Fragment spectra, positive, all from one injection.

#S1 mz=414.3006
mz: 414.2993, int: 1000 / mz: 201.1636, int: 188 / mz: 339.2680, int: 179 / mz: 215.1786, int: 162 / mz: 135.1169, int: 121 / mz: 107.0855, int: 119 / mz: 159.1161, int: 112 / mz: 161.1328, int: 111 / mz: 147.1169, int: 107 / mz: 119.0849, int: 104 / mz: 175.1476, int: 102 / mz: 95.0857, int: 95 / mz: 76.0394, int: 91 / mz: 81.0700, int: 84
Ion formula C26H40NO3+; adduct and structure open. Likely class: Steroids and steroid derivatives. Possibly formed in the source. Elutes at 9.3 min.
Fragment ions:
76.0394 C2H6NO2+
81.0700 C6H9+
95.0857 C7H11+
107.0855 C8H11+
119.0849 C9H11+
135.1169 C10H15+
147.1169 C11H15+
159.1161 C12H15+
161.1328 C12H17+
175.1476 C13H19+
201.1636 C15H21+
339.2680 C24H35O+ (C2H5NO2 lost)
414.2993 C26H40NO3+ (precursor)

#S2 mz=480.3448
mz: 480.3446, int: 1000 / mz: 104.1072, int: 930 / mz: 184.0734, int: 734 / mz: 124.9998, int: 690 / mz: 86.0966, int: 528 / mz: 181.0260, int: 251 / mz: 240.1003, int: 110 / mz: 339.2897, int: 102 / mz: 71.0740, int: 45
Likely formula C24H50NO6P ([M+H]+, ion C24H51NO6P+). Likely class: Glycerophospholipids. Elutes at 12.2 min.
Fragment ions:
86.0966 C5H12N+
104.1072 C5H14NO+
124.9998 C2H6O4P+
181.0260 C5H10O5P+
184.0734 C5H15NO4P+
240.1003 C8H19NO5P+
339.2897 C21H39O3+
480.3446 C24H51NO6P+ (precursor)

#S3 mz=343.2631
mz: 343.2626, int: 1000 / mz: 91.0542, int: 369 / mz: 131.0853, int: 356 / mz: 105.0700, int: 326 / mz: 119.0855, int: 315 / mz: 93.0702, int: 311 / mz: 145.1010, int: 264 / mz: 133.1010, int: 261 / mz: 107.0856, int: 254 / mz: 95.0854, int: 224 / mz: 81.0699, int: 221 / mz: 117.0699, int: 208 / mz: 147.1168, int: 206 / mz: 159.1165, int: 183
Ion formula C23H35O2+; adduct and structure open. Elutes at 16.7 min.
Fragment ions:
81.0699 C6H9+
91.0542 C7H7+
93.0702 C7H9+
95.0854 C7H11+
105.0700 C8H9+
107.0856 C8H11+
117.0699 C9H9+
119.0855 C9H11+
131.0853 C10H11+
133.1010 C10H13+
145.1010 C11H13+
147.1168 C11H15+
159.1165 C12H15+
343.2626 C23H35O2+ (precursor)

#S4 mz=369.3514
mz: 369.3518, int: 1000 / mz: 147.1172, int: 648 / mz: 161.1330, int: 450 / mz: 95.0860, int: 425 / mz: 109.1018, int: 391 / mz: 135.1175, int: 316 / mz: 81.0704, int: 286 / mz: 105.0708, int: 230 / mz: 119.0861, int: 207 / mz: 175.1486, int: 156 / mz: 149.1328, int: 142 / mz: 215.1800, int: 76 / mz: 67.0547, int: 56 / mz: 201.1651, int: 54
Ion formula C27H45+; adduct and structure open. Likely class: Steroids and steroid derivatives. Elutes at 20.2 min.
Fragment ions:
67.0547 C5H7+
81.0704 C6H9+
95.0860 C7H11+
105.0708 C8H9+
109.1018 C8H13+
119.0861 C9H11+
135.1175 C10H15+
147.1172 C11H15+
149.1328 C11H17+
161.1330 C12H17+
175.1486 C13H19+
215.1800 C16H23+
369.3518 C27H45+ (precursor)

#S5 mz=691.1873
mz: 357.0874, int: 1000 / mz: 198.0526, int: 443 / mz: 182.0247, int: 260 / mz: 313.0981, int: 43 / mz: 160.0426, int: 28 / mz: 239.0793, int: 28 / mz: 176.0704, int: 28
Ion formula C32H36N4NaO8S2+; adduct and structure open. Likely class: Peptidomimetics. Elutes at 6.8 min.
Fragment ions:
198.0526 C10H9NNaO2+

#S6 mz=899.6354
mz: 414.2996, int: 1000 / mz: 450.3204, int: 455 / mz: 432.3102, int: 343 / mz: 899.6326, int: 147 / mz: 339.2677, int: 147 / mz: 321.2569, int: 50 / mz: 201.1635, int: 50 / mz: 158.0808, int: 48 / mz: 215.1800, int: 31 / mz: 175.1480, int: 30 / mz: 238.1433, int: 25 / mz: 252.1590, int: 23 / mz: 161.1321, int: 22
Ion formula C52H87N2O10+; adduct and structure open. Likely class: Steroids and steroid derivatives. Elutes at 9.3 min.
Fragment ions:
158.0808 C7H12NO3+
201.1635 C15H21+
339.2677 C24H35O+
414.2996 C26H40NO3+
432.3102 C26H42NO4+
899.6326 C52H87N2O10+ (precursor)

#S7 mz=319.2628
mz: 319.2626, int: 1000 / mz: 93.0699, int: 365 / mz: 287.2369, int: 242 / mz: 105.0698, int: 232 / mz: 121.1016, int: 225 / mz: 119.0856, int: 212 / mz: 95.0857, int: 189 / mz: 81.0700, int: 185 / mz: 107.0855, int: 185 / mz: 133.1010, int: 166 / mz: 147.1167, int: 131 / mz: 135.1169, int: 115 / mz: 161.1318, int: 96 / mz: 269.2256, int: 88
Ion formula C21H35O2+; adduct and structure open. Elutes at 17.0 min.
Fragment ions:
81.0700 C6H9+
93.0699 C7H9+
95.0857 C7H11+
105.0698 C8H9+
107.0855 C8H11+
119.0856 C9H11+
121.1016 C9H13+
133.1010 C10H13+
135.1169 C10H15+
147.1167 C11H15+
161.1318 C12H17+
287.2369 C20H31O+ (CH4O lost)
319.2626 C21H35O2+ (precursor)

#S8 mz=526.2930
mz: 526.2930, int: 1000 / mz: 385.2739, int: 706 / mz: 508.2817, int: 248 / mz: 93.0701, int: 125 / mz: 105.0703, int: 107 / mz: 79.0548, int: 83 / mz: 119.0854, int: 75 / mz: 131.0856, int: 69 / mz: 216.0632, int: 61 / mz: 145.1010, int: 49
Level 3: LPE 22:6 | C27H44NO7P | [M+H]+. Elutes at 11.3 min.
Fragment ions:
79.0548 C6H7+
93.0701 C7H9+
105.0703 C8H9+
119.0854 C9H11+
131.0856 C10H11+
145.1010 C11H13+
216.0632 C5H15NO6P+
385.2739 C25H37O3+
508.2817 C27H43NO6P+ (H2O lost)
526.2930 C27H45NO7P+ (precursor)

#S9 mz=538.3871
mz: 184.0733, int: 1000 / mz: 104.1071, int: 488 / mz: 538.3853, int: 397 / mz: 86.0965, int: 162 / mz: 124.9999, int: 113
Lipid: LPC 19:0 (C27H56NO7P, [M+H]+). Elutes at 13.6 min.
Fragment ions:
86.0965 C5H12N+
104.1071 C5H14NO+
124.9999 C2H6O4P+
184.0733 C5H15NO4P+
538.3853 C27H57NO7P+ (precursor)

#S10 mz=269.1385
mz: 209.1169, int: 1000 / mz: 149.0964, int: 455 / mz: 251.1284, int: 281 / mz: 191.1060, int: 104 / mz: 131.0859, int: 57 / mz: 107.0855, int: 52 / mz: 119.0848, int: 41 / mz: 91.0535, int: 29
Ion formula C14H21O5+; adduct and structure open. Elutes at 7.8 min.
Fragment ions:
107.0855 C8H11+
119.0848 C9H11+
131.0859 C10H11+
149.0964 C10H13O+
191.1060 C12H15O2+ (C2H6O3 lost)
209.1169 C12H17O3+ (C2H4O2 lost)
251.1284 C14H19O4+ (H2O lost)

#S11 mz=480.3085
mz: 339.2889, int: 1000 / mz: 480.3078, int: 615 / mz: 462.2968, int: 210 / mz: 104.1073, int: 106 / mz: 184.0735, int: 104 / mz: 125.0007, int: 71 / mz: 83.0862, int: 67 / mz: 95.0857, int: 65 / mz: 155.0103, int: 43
Ion formula C23H47NO7P+; adduct and structure open. Likely class: Glycerophospholipids. Elutes at 11.9 min.
Fragment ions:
83.0862 C6H11+
95.0857 C7H11+
104.1073 C5H14NO+
125.0007 C2H6O4P+
155.0103 C3H8O5P+
184.0735 C5H15NO4P+
339.2889 C21H39O3+
480.3078 C23H47NO7P+ (precursor)

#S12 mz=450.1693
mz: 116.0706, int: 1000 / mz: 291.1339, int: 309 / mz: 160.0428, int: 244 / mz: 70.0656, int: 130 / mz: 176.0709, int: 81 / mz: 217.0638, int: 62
Likely formula C21H27N3O6S ([M+H]+, ion C21H28N3O6S+). Likely class: Carboxylic acids and derivatives. Elutes at 5.6 min.
Ranked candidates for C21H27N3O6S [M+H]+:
CC1(C)SC(C(NC(=O)Cc2ccccc2)C(=O)N2CCCC2C(=O)O)NC1C(=O)O (in silico): 0.23
not listed: 0.77
Fragment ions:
70.0656 C4H8N+
116.0706 C5H10NO2+
160.0428 C6H10NO2S+
176.0709 C10H10NO2+
291.1339 C15H19N2O4+

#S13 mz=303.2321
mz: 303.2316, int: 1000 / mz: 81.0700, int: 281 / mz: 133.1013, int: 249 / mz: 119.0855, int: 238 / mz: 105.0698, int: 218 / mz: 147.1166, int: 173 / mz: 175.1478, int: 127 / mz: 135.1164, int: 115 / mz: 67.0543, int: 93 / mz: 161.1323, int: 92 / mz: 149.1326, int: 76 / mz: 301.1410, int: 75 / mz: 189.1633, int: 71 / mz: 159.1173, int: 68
Ion formula C20H31O2+; adduct and structure open. Elutes at 14.1 min.
Fragment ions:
67.0543 C5H7+
81.0700 C6H9+
105.0698 C8H9+
119.0855 C9H11+
133.1013 C10H13+
135.1164 C10H15+
147.1166 C11H15+
149.1326 C11H17+
159.1173 C12H15+
161.1323 C12H17+
175.1478 C13H19+
189.1633 C14H21+
303.2316 C20H31O2+ (precursor)

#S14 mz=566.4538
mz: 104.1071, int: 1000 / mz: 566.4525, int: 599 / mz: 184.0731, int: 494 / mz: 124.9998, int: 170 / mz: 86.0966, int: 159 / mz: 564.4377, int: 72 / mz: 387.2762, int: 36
Likely formula C30H64NO6P ([M+H]+, ion C30H65NO6P+). Likely class: Glycerophospholipids. Elutes at 16.5 min.
Fragment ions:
86.0966 C5H12N+
104.1071 C5H14NO+
124.9998 C2H6O4P+
184.0731 C5H15NO4P+
566.4525 C30H65NO6P+ (precursor)

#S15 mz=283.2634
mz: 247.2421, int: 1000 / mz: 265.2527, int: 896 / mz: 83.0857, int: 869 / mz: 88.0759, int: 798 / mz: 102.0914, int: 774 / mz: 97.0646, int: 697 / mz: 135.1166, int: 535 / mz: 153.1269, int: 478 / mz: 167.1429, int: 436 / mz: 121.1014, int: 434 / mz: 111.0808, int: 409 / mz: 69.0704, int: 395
Likely formula C18H34O2 ([M+H]+, ion C18H35O2+). Elutes at 16.1 min.
Ranked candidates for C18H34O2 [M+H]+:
5-tetradecyloxolan-2-one, CCCCCCCCCCCCCCC1CCC(=O)O1: 0.18
7-dodecyloxepan-2-one, CCCCCCCCCCCCC1CCCCC(=O)O1: 0.08
6-tridecyloxan-2-one, CCCCCCCCCCCCCC1CCCC(=O)O1: 0.07
13-hexyl-oxacyclotridecan-2-one, CCCCCCC1CCCCCCCCCCC(=O)O1: 0.05
not listed: 0.62
Fragment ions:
69.0704 C5H9+
83.0857 C6H11+
97.0646 C6H9O+
111.0808 C7H11O+
121.1014 C9H13+
135.1166 C10H15+
153.1269 C10H17O+
167.1429 C11H19O+
247.2421 C18H31+ (2 H2O lost)
265.2527 C18H33O+ (H2O lost)

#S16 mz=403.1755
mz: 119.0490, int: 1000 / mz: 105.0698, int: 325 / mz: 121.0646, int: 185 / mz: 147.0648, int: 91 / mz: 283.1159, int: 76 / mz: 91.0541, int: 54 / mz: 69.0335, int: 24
Likely formula C22H26O7 ([M+H]+, ion C22H27O7+). Likely class: Benzene and substituted derivatives. Elutes at 9.2 min.
Ranked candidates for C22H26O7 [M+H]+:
Cc1ccc(C2OC3COC(c4ccc(CO)cc4)OC3C(C(O)CO)O2)cc1 (in silico): 0.06
Cc1ccc(C2OCC3OC(c4ccc(CO)cc4)OC(C(O)CO)C3O2)cc1 (in silico): 0.04
Cc1ccc(C(=O)OCC(O)C(O)C(O)C2COC(c3ccc(C)cc3)O2)cc1 (in silico): 0.04
not listed: 0.86
Fragment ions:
91.0541 C7H7+
105.0698 C8H9+
119.0490 C8H7O+
121.0646 C8H9O+
147.0648 C6H11O4+

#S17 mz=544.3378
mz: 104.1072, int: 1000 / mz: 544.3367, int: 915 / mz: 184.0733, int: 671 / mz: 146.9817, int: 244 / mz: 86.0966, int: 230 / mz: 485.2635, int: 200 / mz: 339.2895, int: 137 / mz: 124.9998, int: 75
Lipid LPC 18:1 (C26H52NO7P, [M+Na]+); chains and positions are not fixed. Another ion of the same compound would help confirm this. Elutes at 12.1 min.
Fragment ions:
86.0966 C5H12N+
104.1072 C5H14NO+
146.9817 C2H5NaO4P+
339.2895 C21H39O3+
485.2635 C23H43NaO7P+ (C3H9N lost)
544.3367 C26H52NNaO7P+ (precursor)

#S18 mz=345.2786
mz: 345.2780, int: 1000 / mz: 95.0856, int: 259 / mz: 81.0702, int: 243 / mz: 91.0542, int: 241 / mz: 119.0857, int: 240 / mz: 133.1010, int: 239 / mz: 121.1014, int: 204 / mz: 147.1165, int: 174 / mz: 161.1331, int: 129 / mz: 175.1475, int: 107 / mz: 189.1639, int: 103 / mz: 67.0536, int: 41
Ion formula C23H37O2+; adduct and structure open. Elutes at 17.3 min.
Fragment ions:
67.0536 C5H7+
81.0702 C6H9+
91.0542 C7H7+
95.0856 C7H11+
119.0857 C9H11+
121.1014 C9H13+
133.1010 C10H13+
147.1165 C11H15+
161.1331 C12H17+
175.1475 C13H19+
189.1639 C14H21+
345.2780 C23H37O2+ (precursor)

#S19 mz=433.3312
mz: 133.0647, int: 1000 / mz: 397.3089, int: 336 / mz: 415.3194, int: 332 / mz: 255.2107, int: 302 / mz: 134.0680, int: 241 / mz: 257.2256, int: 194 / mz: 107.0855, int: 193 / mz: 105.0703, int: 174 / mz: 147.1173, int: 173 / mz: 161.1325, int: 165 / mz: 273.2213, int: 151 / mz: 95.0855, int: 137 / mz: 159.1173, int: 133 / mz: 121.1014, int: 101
Ion formula C27H45O4+; adduct and structure open. Elutes at 10.0 min.
Fragment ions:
95.0855 C7H11+
105.0703 C8H9+
107.0855 C8H11+
121.1014 C9H13+
133.0647 C9H9O+
147.1173 C11H15+
159.1173 C12H15+
161.1325 C12H17+
255.2107 C19H27+
273.2213 C19H29O+

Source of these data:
Species: Mus musculus
Instrument: impact II
Preparation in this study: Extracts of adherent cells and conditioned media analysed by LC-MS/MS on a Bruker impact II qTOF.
Time: 0 h post exposure
Strain: LA-4
Material: conditioned medium
Dataset: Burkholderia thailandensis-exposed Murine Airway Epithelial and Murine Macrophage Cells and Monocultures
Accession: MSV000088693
